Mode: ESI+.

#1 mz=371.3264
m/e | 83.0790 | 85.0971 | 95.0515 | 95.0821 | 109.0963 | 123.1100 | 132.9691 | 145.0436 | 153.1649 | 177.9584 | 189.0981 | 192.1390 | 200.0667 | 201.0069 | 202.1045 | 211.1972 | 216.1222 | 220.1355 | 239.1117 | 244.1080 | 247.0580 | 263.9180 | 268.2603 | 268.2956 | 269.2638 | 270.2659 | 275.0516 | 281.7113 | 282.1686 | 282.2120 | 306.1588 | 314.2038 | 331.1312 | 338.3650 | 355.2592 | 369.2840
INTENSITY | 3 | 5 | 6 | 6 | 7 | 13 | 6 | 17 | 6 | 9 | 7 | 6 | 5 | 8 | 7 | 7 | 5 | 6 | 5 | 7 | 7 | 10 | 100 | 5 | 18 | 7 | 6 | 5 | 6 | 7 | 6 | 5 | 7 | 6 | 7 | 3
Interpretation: The ion is C21H43N2O3+. It comes off at 365 s.
Annotated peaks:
- 192.1390 = C12H18NO+ loss of C9H25NO2
- 268.2603 = C17H34NO+ loss of C4H9NO2

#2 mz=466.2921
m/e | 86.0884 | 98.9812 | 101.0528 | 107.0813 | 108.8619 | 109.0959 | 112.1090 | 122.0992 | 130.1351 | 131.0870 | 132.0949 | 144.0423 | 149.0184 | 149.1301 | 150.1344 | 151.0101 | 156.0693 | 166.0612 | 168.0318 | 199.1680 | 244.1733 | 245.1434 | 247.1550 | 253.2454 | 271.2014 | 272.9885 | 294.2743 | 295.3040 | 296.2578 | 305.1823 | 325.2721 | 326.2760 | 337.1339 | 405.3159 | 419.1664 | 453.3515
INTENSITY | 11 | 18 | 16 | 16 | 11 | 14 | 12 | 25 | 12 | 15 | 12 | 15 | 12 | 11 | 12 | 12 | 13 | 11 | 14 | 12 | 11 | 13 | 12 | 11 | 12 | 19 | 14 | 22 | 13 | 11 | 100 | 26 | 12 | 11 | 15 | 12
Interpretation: Lipid: LPE 17:1 (C22H44NO7P, [M+H]+). The chain is known only by its carbons and double bonds. It comes off at 394 s.
Annotated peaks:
- 144.0423 = C2H11NO4P+
- 199.1680 = C12H23O2+
- 296.2578 = C18H34NO2+ loss of C4H11O5P
- 325.2721 = C20H37O3+ loss of C2H8NO4P

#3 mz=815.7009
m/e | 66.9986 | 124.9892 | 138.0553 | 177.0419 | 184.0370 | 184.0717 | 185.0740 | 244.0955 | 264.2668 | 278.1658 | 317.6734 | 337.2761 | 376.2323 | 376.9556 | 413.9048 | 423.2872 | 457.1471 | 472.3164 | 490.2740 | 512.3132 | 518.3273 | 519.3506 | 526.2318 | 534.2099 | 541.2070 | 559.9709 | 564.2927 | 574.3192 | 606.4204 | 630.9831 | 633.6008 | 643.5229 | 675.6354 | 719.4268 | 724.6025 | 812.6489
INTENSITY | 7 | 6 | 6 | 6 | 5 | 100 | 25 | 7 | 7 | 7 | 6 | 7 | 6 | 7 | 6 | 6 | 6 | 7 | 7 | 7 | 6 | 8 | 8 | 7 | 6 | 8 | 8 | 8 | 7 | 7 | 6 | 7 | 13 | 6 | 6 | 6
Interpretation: Fragments are those of a sphingomyelin. Mass fits SM 42:1;O2, C47H95N2O6P, as [M+H]+. It comes off at 419 s.
Annotated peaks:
- 138.0553 = C7H8NO2+
- 177.0419 = C5H10N2O3P+
- 184.0370 = C4H11NO5P+
- 184.0717 = C5H15NO4P+
- 264.2668 = C18H34N+
- 519.3506 = C26H52N2O6P+

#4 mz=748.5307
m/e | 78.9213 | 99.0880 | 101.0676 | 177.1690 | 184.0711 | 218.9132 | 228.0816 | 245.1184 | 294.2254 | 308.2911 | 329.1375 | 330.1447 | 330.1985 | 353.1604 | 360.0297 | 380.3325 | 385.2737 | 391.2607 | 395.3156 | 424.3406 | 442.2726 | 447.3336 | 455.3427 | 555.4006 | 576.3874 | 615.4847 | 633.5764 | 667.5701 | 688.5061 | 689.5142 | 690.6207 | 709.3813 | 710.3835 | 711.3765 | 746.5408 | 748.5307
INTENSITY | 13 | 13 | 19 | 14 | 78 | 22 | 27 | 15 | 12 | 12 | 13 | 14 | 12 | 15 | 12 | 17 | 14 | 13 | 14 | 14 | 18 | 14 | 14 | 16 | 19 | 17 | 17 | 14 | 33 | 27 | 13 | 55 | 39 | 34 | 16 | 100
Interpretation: The ion is best explained as C43H75NO7P+. It comes off at 654 s.
Annotated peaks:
- 184.0711 = C5H15NO4P+
- 228.0816 = C17H10N+
- 308.2911 = C20H38NO+
- 330.1447 = C15H25NO5P+
- 380.3325 = C27H42N+
- 385.2737 = C25H37O3+
- 395.3156 = C24H43O4+
- 424.3406 = C25H46NO4+
- 442.2726 = C23H41NO5P+
- 615.4847 = C39H68O3P+ loss of C4H7NO4
- 688.5061 = C41H71NO5P+ loss of C2H4O2
- 748.5307 = C43H75NO7P+ precursor

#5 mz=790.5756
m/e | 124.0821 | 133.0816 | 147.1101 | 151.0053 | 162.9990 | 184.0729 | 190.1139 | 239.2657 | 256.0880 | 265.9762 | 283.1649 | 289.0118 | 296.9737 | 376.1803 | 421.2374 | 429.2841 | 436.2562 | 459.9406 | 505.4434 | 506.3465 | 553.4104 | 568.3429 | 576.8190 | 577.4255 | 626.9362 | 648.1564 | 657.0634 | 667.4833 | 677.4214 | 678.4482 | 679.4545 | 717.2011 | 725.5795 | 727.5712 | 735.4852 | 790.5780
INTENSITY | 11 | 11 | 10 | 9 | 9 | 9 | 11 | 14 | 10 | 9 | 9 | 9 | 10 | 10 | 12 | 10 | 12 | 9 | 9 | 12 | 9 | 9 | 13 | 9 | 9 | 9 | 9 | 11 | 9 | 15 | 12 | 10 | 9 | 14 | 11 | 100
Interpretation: Lipid: PC O-38:7 (C46H80NO7P, [M+H]+). It comes off at 724 s.
Annotated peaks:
- 162.9990 = CH8O7P+
- 184.0729 = C5H15NO4P+
- 283.1649 = C12H28O5P+
- 421.2374 = C27H33O4+
- 678.4482 = C38H65NO7P+ loss of C8H16
- 790.5780 = C46H81NO7P+ precursor

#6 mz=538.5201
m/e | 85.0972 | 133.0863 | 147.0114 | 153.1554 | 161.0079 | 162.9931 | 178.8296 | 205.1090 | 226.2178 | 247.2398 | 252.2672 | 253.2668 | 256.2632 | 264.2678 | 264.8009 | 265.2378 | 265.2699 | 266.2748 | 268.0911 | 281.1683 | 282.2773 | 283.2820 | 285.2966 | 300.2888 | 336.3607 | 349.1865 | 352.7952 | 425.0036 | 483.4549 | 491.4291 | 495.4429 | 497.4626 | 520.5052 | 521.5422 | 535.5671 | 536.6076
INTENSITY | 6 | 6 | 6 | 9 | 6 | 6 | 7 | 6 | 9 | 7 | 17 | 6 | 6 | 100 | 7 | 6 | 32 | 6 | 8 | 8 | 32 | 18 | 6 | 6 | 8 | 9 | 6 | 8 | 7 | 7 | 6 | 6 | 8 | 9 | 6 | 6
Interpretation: Level 3: Cer 18:1;O2/16:0 | C34H67NO3 | [M+H]+. It comes off at 752 s.
Annotated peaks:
- 226.2178 = C14H28NO+
- 247.2398 = C18H31+
- 252.2672 = C17H34N+
- 256.2632 = C16H34NO+
- 264.2678 = C18H34N+
- 282.2773 = C18H36NO+
- 300.2888 = C18H38NO2+
- 336.3607 = C23H46N+
- 520.5052 = C34H66NO2+ loss of H2O

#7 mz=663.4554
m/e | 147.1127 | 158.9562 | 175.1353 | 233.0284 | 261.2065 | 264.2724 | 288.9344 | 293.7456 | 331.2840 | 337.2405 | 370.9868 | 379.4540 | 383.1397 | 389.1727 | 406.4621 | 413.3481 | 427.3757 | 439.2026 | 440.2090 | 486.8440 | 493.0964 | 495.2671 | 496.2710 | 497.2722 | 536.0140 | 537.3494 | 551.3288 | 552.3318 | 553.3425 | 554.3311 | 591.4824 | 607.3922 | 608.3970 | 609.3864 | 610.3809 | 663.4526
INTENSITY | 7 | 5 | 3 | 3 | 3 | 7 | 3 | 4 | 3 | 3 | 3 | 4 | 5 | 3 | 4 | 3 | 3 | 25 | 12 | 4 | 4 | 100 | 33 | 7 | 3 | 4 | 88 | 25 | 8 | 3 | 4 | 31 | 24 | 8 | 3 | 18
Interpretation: Level 3: C42H63O4P | [M+H]+ | Tris(2,4-di-tert-butylphenyl)phosphate or isomer | CC(C)(C)c1ccc(OP(=O)(Oc2ccc(C(C)(C)C)cc2C(C)(C)C)Oc2ccc(C(C)(C)C)cc2C(C)(C)C)c(C(C)(C)C)c1. It comes off at 774 s.
Annotated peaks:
- 383.1397 = C22H24O4P+
- 439.2026 = C26H32O4P+
- 495.2671 = C30H40O4P+ loss of C12H24
- 551.3288 = C34H48O4P+ loss of C8H16
- 607.3922 = C38H56O4P+ loss of C4H8
- 663.4526 = C42H64O4P+ precursor

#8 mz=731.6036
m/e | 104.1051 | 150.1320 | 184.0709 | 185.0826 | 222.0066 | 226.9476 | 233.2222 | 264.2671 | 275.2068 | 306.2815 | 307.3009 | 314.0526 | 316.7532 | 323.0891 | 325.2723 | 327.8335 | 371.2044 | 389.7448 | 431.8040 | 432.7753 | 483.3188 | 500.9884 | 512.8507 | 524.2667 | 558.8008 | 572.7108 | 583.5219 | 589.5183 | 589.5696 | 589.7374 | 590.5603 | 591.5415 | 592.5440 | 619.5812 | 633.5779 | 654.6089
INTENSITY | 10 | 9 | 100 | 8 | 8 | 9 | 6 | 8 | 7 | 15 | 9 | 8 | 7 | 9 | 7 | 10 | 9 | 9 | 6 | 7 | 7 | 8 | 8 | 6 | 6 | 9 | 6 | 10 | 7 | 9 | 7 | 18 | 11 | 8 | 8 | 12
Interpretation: SM 36:1;O2, C41H83N2O6P, [M+H]+; sphingomyelin by its class-specific fragments. Sum composition; the individual chains are not resolved. It comes off at 799 s.
Annotated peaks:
- 233.2222 = C12H29N2O2+
- 264.2671 = C18H34N+
- 307.3009 = C21H39O+
- 325.2723 = C20H37O3+
- 590.5603 = C35H77NO3P+ loss of C6H7NO3
- 619.5812 = C37H80O4P+ loss of C4H4N2O2

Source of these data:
Study organism: Homo sapiens
MS platform: maXis
Preparation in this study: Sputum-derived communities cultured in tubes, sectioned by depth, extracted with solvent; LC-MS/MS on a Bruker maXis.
Sample: treatment: untreated; material: sputum culture section
Dataset: 3D WinCF Tubes
